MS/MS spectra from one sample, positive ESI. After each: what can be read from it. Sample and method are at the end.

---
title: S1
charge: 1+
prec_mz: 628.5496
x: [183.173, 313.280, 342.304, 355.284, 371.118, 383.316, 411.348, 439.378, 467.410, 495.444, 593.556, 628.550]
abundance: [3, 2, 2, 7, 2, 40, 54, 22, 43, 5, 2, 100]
label: ["C12H23O+", null, null, "C21H39O4+", null, "C23H43O4+", "C25H47O4+", "C27H51O4+", "C29H55O4+", null, null, "precursor"]
Annotation: Lipid: TG 34:0 (C37H70O6, [M+NH4]+). Retention 8.3 min.

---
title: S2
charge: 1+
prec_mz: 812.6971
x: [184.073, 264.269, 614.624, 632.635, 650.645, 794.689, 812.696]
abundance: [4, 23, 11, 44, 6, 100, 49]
label: [null, "C18H34N+", "C42H80NO+", "C42H82NO2+", "C42H84NO3+", "C48H92NO7+ (loss of H2O)", "precursor"]
Annotation: Likely formula C48H93NO8 ([M+H]+, ion C48H94NO8+). Likely class: Sphingolipids. (p = 1.00). Retention 8.4 min.

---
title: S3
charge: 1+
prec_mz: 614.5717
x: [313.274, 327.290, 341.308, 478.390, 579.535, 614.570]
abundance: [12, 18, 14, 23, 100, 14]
label: ["C19H37O3+", "C20H39O3+", "C21H41O3+", null, "C37H71O4+ (loss of H2O + NH3)", "precursor"]
Annotation: Ion formula probably C37H76NO5+. Retention 8.5 min.

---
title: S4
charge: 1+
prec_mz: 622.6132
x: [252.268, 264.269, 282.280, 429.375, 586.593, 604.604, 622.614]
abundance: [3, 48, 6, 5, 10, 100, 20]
label: [null, "C18H34N+", "C18H36NO+", null, "C40H76NO+ (loss of 2 H2O)", "C40H78NO2+ (loss of H2O)", "precursor"]
Annotation: Head-group and chain ions give ceramide: Cer 18:1;O2/22:0, C40H79NO3, [M+H]+. Retention 8.5 min.

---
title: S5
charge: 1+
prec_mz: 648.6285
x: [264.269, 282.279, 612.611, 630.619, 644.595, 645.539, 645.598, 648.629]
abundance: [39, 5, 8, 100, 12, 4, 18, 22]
label: ["C18H34N+", "C18H36NO+", "C42H78NO+ (loss of 2 H2O)", "C42H80NO2+ (loss of H2O)", null, null, null, "precursor"]
Annotation: Level 3: Cer 18:1;O2/24:1 | C42H81NO3 | [M+H]+. Retention 8.5 min.

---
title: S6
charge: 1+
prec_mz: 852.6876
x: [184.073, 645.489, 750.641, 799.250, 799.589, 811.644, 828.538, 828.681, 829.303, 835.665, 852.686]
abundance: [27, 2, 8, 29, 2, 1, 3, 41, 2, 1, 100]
label: ["C5H15NO4P+", "C36H70O7P+", null, null, null, null, null, null, null, null, "precursor"]
Annotation: Lipid: PC O-42:4 (C50H94NO7P, [M+H]+). Retention 8.6 min.

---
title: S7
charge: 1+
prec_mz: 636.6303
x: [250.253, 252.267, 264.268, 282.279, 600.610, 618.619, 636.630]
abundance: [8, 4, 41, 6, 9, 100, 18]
label: ["C17H32N+", "C17H34N+", "C18H34N+", "C18H36NO+", "C41H78NO+ (loss of 2 H2O)", "C41H80NO2+ (loss of H2O)", "precursor"]
Annotation: Fragments are those of a ceramide. Mass fits Cer 18:1;O2/23:0, C41H81NO3, as [M+H]+. Retention 8.8 min.

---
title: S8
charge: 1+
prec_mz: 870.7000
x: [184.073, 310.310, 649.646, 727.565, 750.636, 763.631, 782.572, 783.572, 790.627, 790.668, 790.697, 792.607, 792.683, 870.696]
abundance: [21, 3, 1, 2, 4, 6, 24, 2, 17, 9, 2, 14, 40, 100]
label: ["C5H15NO4P+", "C20H40NO+", null, null, null, null, null, null, "C44H89NO8P+ (loss of C6H8)", "C45H93NO7P+ (loss of C5H4O)", null, null, null, "precursor"]
Annotation: PC 42:2, C50H96NO8P, [M+H]+; phosphatidylcholine by its class-specific fragments. Retention 8.8 min.

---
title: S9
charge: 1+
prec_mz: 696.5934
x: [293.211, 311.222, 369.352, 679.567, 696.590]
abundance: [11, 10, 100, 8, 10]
label: ["C18H29O3+", "C18H31O4+", "C27H45+", "C45H75O4+ (loss of NH3)", "precursor"]
Annotation: Likely formula C45H74O4 ([M+NH4]+, ion C45H78NO4+). Likely class: Steroids and steroid derivatives. (p = 0.99). Retention 8.9 min.

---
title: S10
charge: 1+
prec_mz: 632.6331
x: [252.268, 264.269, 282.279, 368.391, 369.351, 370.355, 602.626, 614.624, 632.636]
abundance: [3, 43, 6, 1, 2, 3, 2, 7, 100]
label: ["C17H34N+", "C18H34N+", "C18H36NO+", null, null, null, "C41H80NO+ (loss of CH2O)", "C42H80NO+ (loss of H2O)", "precursor"]
Annotation: Composition C42H82NO2+; not identified further. (p = 1.00). Retention 8.9 min.

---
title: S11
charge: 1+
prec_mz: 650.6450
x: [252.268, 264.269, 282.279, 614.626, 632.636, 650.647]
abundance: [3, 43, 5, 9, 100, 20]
label: [null, "C18H34N+", "C18H36NO+", "C42H80NO+ (loss of 2 H2O)", "C42H82NO2+ (loss of H2O)", "precursor"]
Annotation: Lipid: Cer 18:1;O2/24:0 (C42H83NO3, [M+H]+). Retention 9.0 min.

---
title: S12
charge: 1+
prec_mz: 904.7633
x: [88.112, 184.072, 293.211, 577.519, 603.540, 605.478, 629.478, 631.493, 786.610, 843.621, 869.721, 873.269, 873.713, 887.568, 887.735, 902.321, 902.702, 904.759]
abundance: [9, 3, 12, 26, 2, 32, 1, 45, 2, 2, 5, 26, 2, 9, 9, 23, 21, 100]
label: [null, null, "C18H29O3+", "C37H69O4+", null, "C37H65O6+", null, "C39H67O6+", null, null, "C55H97O7+ (loss of H2O + NH3)", null, "C54H97O8+ (loss of CH5N)", null, "C55H99O8+ (loss of NH3)", null, null, "precursor"]
Annotation: Ion formula probably C55H102NO8+. Retention 9.1 min.

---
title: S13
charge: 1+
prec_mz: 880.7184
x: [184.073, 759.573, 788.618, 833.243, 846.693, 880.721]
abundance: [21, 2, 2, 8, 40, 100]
label: ["C5H15NO4P+", null, null, null, null, "precursor"]
Annotation: Level 3: PC O-44:4 | C52H98NO7P | [M+H]+. Retention 9.1 min.

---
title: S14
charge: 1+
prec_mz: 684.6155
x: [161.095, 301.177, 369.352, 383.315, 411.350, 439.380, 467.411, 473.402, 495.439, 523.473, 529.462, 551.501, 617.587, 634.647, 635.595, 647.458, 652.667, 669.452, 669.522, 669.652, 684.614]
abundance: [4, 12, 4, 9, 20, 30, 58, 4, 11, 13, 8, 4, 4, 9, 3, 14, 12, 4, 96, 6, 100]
label: [null, null, "C27H45+", "C23H43O4+", "C25H47O4+", "C27H51O4+", "C29H55O4+", null, "C31H59O4+", "C33H63O4+", null, "C35H67O4+", null, null, null, null, null, null, null, null, "precursor"]
Annotation: Level 3: TG 38:0 | C41H78O6 | [M+NH4]+. Retention 9.2 min.

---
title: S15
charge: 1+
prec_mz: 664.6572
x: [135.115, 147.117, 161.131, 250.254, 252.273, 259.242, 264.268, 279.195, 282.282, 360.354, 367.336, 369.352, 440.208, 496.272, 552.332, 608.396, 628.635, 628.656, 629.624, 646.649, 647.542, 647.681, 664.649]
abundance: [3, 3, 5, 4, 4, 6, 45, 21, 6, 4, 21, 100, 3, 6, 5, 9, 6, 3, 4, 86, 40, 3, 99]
label: [null, null, null, null, null, "C19H31+", "C18H34N+", null, null, null, null, null, null, null, null, null, "C43H82NO+ (loss of 2 H2O)", null, null, "C43H84NO2+ (loss of H2O)", null, null, null]
Annotation: Head-group and chain ions give ceramide: Cer 18:1;O2/25:0, C43H85NO3, [M+H]+. Retention 9.2 min.

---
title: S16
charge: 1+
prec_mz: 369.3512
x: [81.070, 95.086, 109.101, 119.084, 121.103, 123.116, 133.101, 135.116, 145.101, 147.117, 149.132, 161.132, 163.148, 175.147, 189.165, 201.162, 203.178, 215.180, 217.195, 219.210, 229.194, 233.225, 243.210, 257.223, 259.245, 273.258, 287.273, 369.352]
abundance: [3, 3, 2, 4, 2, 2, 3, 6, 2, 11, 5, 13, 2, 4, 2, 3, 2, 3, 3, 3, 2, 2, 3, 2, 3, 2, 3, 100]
label: ["C6H9+", "C7H11+", "C8H13+", null, null, "C9H15+", "C10H13+", "C10H15+", "C11H13+", "C11H15+", "C11H17+", "C12H17+", "C12H19+", "C13H19+", "C14H21+", "C15H21+", "C15H23+", "C16H23+", "C16H25+", "C16H27+", "C17H25+", "C17H29+", "C18H27+", null, null, "C20H33+ (loss of C7H12)", "C21H35+ (loss of C6H10)", "precursor"]
Annotation: Composition C27H45+; not identified further. Likely class: Steroids and steroid derivatives. (p = 1.00). Retention 9.3 min.

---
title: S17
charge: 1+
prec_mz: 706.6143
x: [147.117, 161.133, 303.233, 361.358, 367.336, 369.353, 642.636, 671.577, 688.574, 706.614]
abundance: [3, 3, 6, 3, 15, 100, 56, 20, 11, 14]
label: [null, null, "C20H31O2+", null, "C27H43+", "C27H45+", null, "C47H75O2+ (loss of H2O + NH3)", null, "precursor"]
Annotation: [M+NH4]+ of CE 20:4;O, C47H76O3. (p = 0.94). Retention 9.3 min.

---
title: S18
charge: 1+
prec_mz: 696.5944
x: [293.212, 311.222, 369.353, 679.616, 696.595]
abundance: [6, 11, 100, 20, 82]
label: ["C18H29O3+", "C18H31O4+", "C27H45+", null, "precursor"]
Annotation: Likely formula C45H74O4 ([M+NH4]+, ion C45H78NO4+). (p = 0.90). Retention 9.4 min.

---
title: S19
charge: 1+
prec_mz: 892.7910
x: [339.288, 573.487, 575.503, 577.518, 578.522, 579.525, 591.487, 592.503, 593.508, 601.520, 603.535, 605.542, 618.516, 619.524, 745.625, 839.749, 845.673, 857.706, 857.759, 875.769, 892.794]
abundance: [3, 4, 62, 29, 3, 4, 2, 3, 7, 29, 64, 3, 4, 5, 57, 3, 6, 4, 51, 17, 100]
label: ["C21H39O3+", null, "C37H67O4+", "C37H69O4+", null, null, null, null, null, null, "C39H71O4+", null, null, null, null, "C55H99O5+ (loss of 2 H2O + NH3)", null, null, "C55H101O6+ (loss of H2O + NH3)", "C55H103O7+ (loss of NH3)", "precursor"]
Annotation: Likely formula C55H102O7 ([M+NH4]+, ion C55H106NO7+). Likely class: Glycerolipids. (p = 0.96). Retention 9.5 min.

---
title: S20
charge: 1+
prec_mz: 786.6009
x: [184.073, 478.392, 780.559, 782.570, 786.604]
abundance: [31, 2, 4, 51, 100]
label: ["C5H15NO4P+", null, null, null, "precursor"]
Annotation: phosphatidylcholine; PC 36:2; C44H84NO8P; [M+H]+. Retention 9.6 min.

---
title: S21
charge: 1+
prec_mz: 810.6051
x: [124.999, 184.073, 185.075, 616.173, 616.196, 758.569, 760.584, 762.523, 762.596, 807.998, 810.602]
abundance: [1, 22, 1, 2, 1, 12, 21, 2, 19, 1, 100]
label: [null, "C5H15NO4P+", null, null, null, "C42H81NO8P+ (loss of C4H4)", "C42H83NO8P+ (loss of C4H2)", null, null, null, "precursor"]
Annotation: phosphatidylcholine; PC 38:4; C46H84NO8P; [M+H]+. Retention 9.7 min.

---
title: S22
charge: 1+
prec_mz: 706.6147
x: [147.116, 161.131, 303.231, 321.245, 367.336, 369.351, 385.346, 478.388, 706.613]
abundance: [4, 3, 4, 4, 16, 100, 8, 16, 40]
label: [null, null, "C20H31O2+", null, "C27H43+", "C27H45+", "C27H45O+", null, "precursor"]
Annotation: [M+NH4]+ of CE 20:4;O, C47H76O3. (p = 0.96). Retention 9.9 min.

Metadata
Run type: pooled QC
Study: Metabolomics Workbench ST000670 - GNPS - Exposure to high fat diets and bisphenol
